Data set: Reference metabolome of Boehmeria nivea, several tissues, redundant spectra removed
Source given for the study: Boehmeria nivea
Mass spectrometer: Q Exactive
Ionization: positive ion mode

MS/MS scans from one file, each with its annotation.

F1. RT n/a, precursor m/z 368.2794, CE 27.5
113.060:999[C6H9O2+] 291.196:826[C18H27O3+] 95.050:410[C6H7O+] 109.065:299[C7H9O+] 135.081:278[C9H11O+] 273.185:269[C18H25O2+] 67.055:254[C5H7+] 85.066:239[C5H9O+] 57.034:210[C3H5O+] 305.212:209[C19H29O3+] 93.070:172[C7H9+] 308.258:145 81.071:137[C6H9+] 91.055:109[C7H7+] 105.070:109[C8H9+] 368.278:106[C21H38NO4+ (precursor)] 79.055:96[C6H7+] 107.086:84[C8H11+] 119.086:83[C9H11+] 133.101:77[C10H13+] 95.086:74[C7H11+] 107.050:72[C7H7O+] 131.085:70[C10H11+] 135.117:68[C10H15+] 55.055:67[C4H7+] 129.070:63[C10H9+] 217.159:57 291.229:56 117.070:55[C9H9+] 145.101:52[C11H13+] 55.019:50[C3H3O+] 149.096:47[C10H13O+] 71.050:40[C4H7O+] 195.116:39 276.233:38 123.080:37
Call: Ion formula C21H38NO4+; adduct and structure open.

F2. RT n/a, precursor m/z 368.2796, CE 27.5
95.086:999[C7H11+] 81.071:897[C6H9+] 161.133:835[C12H17+] 179.143:750[C12H19O+] 119.086:469[C9H11+] 67.055:383[C5H7+] 93.070:354[C7H9+] 79.055:261[C6H7+] 133.101:256[C10H13+] 105.071:243[C8H9+] 301.216:241[C20H29O2+] 55.055:224[C4H7+] 69.071:216[C5H9+] 91.055:210[C7H7+] 121.101:209[C9H13+] 107.086:202[C8H11+] 319.227:198[C20H31O3+] 135.117:185[C10H15+] 211.169:175[C13H23O2+] 137.132:172[C10H17+] 83.086:154[C6H11+] 97.065:144[C6H9O+] 333.242:137 109.102:112[C8H13+] 83.050:103[C5H7O+] 198.185:98[C12H24NO+] 273.221:96 131.086:91[C10H11+] 71.050:86[C4H7O+] 145.102:83[C11H13+] 60.082:75 55.019:72[C3H3O+] 109.065:72[C7H9O+] 291.232:69[C19H31O2+] 97.102:65[C7H13+] 207.139:64[C13H19O2+]
Call: Ion formula C21H38NO4+; adduct and structure open.

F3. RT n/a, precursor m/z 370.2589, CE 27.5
352.248:999[C20H34NO4+] 275.201:529[C18H27O2+] 119.086:522[C9H11+] 60.045:344[C2H6NO+] 62.061:338[C2H8NO+] 81.071:261[C6H9+] 292.227:246 334.237:245 91.055:212[C7H7+] 105.070:212[C8H9+] 67.055:188[C5H7+] 95.086:182[C7H11+] 133.101:177[C10H13+] 79.055:168[C6H7+] 93.070:165[C7H9+] 69.071:158[C5H9+] 370.262:143[C20H36NO5+ (precursor)] 107.086:141[C8H11+] 109.102:127[C8H13+] 145.101:119[C11H13+] 55.055:107[C4H7+] 123.080:101[C8H11O+] 121.101:99[C9H13+] 257.189:97 159.117:95[C12H15+] 97.065:94[C6H9O+] 117.070:94[C9H9+] 131.086:89[C10H11+] 109.065:87[C7H9O+] 147.118:87[C11H15+] 135.080:86[C9H11O+] 83.086:66[C6H11+] 95.050:66[C6H7O+] 316.227:65[C20H30NO2+] 84.045:64[C4H6NO+] 157.101:63[C12H13+]
Call: Ion formula C20H36NO5+; adduct and structure open.

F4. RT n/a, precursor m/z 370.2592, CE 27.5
81.071:999[C6H9+] 69.071:831[C5H9+] 67.055:771[C5H7+] 91.055:754[C7H7+] 95.086:685[C7H11+] 93.071:639[C7H9+] 79.055:618[C6H7+] 119.086:560[C9H11+] 133.101:539[C10H13+] 105.070:537[C8H9+] 275.200:527 107.086:390[C8H11+] 227.127:377 121.065:358[C8H9O+] 121.102:343[C9H13+] 147.117:332[C11H15+] 109.102:313[C8H13+] 55.055:307[C4H7+] 95.050:306[C6H7O+] 97.066:298[C6H9O+] 159.117:224[C12H15+] 131.086:221[C10H11+] 328.082:219 71.086:213[C5H11+] 173.132:208[C13H17+] 57.071:192[C4H9+] 145.102:177[C11H13+] 83.086:174[C6H11+] 89.060:165 303.233:161 117.070:156[C9H9+] 142.159:149[C9H20N+] 151.112:141[C10H15O+] 161.133:137[C12H17+] 81.034:136[C5H5O+] 53.039:135[C4H5+]
Call: Ion formula C20H36NO5+; adduct and structure open.

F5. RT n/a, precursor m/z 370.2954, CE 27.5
227.128:999[C12H19O4+] 121.065:636[C8H9O+] 71.086:613[C5H11+] 93.070:512[C7H9+] 57.071:479[C4H9+] 165.092:476[C10H13O2+] 91.055:369[C7H7+] 55.055:346[C4H7+] 85.102:329[C6H13+] 67.055:287[C5H7+] 69.070:255[C5H9+] 81.070:250[C6H9+] 105.070:209[C8H9+] 89.060:191 97.955:157
Call: C21H40NO4+; most likely C21H36O4 as [M+NH4]+. No structure assigned.
Chance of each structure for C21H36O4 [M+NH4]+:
- 2-[2-[2-(4-nonylphenoxy)ethoxy]ethoxy]ethanol, CCCCCCCCCc1ccc(OCCOCCOCCO)cc1: 0.06
- CCCCCCC(C)(C)c1ccc(OCCOCCOCCO)cc1: 0.04
- none of these: 0.90

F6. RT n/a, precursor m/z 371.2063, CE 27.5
191.143:999[C13H19O+] 147.117:314[C11H15+] 339.123:245 107.086:184[C8H11+] 93.070:177[C7H9+] 121.065:170[C8H9O+] 69.071:153[C5H9+] 163.112:129[C11H15O+] 227.128:111[C12H19O4+] 121.101:107[C9H13+] 105.070:106[C8H9+] 85.029:99[C4H5O2+] 133.101:98[C10H13+] 135.080:98[C9H11O+] 173.132:94[C13H17+] 69.034:82[C4H5O+] 145.101:82[C11H13+] 149.133:77[C11H17+] 95.086:75[C7H11+] 91.055:74[C7H7+] 135.117:71[C10H15+] 119.086:68[C9H11+] 81.071:65[C6H9+] 127.039:65[C6H7O3+] 191.108:65[C12H15O2+] 79.055:62[C6H7+] 97.029:58[C5H5O2+] 123.117:58[C9H15+] 265.086:55 97.065:54[C6H9O+] 67.055:51[C5H7+] 99.045:50[C5H7O2+] 149.096:46[C10H13O+] 131.086:45[C10H11+] 161.096:45[C11H13O+] 81.034:41[C5H5O+]
Call: C19H31O7+; most likely C19H30O7 as [M+H]+. No structure assigned.

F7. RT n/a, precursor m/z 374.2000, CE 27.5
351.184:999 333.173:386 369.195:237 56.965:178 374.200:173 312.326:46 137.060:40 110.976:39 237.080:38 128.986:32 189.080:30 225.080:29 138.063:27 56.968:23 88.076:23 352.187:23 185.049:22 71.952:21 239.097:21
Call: Unknown.

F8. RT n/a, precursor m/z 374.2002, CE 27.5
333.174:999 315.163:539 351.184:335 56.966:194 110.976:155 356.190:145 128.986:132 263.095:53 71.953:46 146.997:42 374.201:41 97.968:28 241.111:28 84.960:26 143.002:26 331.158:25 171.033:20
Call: Not annotated.

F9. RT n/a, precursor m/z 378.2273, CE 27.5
137.060:999[C8H9O2+] 343.190:659[C21H27O4+] 91.055:506[C7H7+] 378.227:485[C21H32NO5+ (precursor)] 360.217:258[C21H30NO4+] 119.049:211[C8H7O+] 81.071:206[C6H9+] 187.076:168[C12H11O2+] 105.070:144[C8H9+] 79.055:133[C6H7+] 133.101:126[C10H13+] 81.034:125[C5H5O+] 161.060:121[C10H9O2+] 135.044:117[C8H7O2+] 173.060:116[C11H9O2+] 67.055:107[C5H7+] 119.086:106[C9H11+] 193.122:104[C12H17O2+] 311.163:101 147.117:100[C11H15+] 93.071:97[C7H9+] 131.085:90[C10H11+] 175.112:88[C12H15O+] 361.200:83 95.050:81[C6H7O+] 157.101:77[C12H13+] 107.050:72[C7H7O+] 95.086:52[C7H11+] 83.086:51[C6H11+] 129.070:51[C10H9+] 109.066:49[C7H9O+] 329.175:48[C20H25O4+] 55.055:47[C4H7+] 107.086:40[C8H11+] 149.096:40[C10H13O+] 69.071:39
Call: Ion formula C21H32NO5+; adduct and structure open.

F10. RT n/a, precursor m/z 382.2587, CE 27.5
382.259:999[C21H36NO5+ (precursor)] 81.071:271[C6H9+] 154.123:230[C9H16NO+] 93.071:173[C7H9+] 67.055:171[C5H7+] 305.211:164[C19H29O3+] 79.055:133[C6H7+] 60.045:113[C2H6NO+] 186.149:113[C10H20NO2+] 109.102:112[C8H13+] 69.071:107[C5H9+] 91.055:106[C7H7+] 95.086:106[C7H11+] 107.086:96[C8H11+] 133.101:86[C10H13+] 105.070:83[C8H9+] 55.055:73[C4H7+] 119.086:64[C9H11+] 83.086:57[C6H11+] 196.134:55[C11H18NO2+] 56.966:54 151.112:53[C10H15O+] 56.050:48[C3H6N+] 273.185:48 80.050:47[C5H6N+] 98.097:47[C6H12N+] 123.081:46[C8H11O+] 145.101:45[C11H13+] 95.049:44[C6H7O+] 125.096:42[C8H13O+] 137.096:42[C9H13O+] 149.096:42[C10H13O+] 121.101:41[C9H13+] 135.081:41[C9H11O+] 97.065:40[C6H9O+] 131.085:39[C10H11+]
Call: Tentative composition C21H36NO5+.

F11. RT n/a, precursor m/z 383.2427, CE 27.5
291.196:999[C18H27O3+] 67.055:796[C5H7+] 365.232:789 81.071:598[C6H9+] 109.102:500[C8H13+] 55.055:429[C4H7+] 79.055:406[C6H7+] 93.070:398[C7H9+] 91.055:381[C7H7+] 69.071:354[C5H9+] 273.185:352[C18H25O2+] 107.086:348[C8H11+] 133.101:294[C10H13+] 119.086:266[C9H11+] 383.241:262[C21H35O6+ (precursor)] 105.070:255[C8H9+] 95.086:246[C7H11+] 97.102:240[C7H13+] 121.101:227[C9H13+] 125.096:213[C8H13O+] 83.086:207[C6H11+] 57.034:184[C3H5O+] 131.086:178[C10H11+] 95.050:168[C6H7O+] 123.081:154[C8H11O+] 117.070:143[C9H9+] 107.050:140[C7H7O+] 135.080:140[C9H11O+] 97.065:134[C6H9O+] 55.019:131[C3H3O+] 189.112:131[C9H17O4+] 244.096:130[C11H16O6+•] 287.054:129 257.044:117 145.101:116[C11H13+] 175.112:112[C12H15O+]
Call: Ion formula C21H35O6+; adduct and structure open.

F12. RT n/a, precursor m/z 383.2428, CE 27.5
113.060:999[C6H9O2+] 291.195:920[C18H27O3+] 109.065:683[C7H9O+] 95.050:662[C6H7O+] 135.081:530[C9H11O+] 57.034:461[C3H5O+] 273.185:444[C18H25O2+] 67.055:436[C5H7+] 85.066:348[C5H9O+] 79.055:304[C6H7+] 81.071:271[C6H9+] 91.055:258[C7H7+] 365.233:241[C21H33O5+] 93.071:223[C7H9+] 107.086:203[C8H11+] 131.086:201[C10H11+] 105.070:191[C8H9+] 217.159:181[C15H21O+] 339.086:178 287.055:140 95.086:139[C7H11+] 311.055:138 161.097:106[C11H13O+] 257.046:106 119.086:104[C9H11+] 107.050:103[C7H7O+] 347.223:102[C21H31O4+] 55.055:101[C4H7+] 145.101:95[C11H13+] 117.070:90[C9H9+] 153.019:87[C7H5O4+] 143.086:83[C11H11+] 121.065:77[C8H9O+] 133.102:74[C10H13+] 135.117:71[C10H15+] 302.137:71
Call: Ion formula C21H35O6+; adduct and structure open.
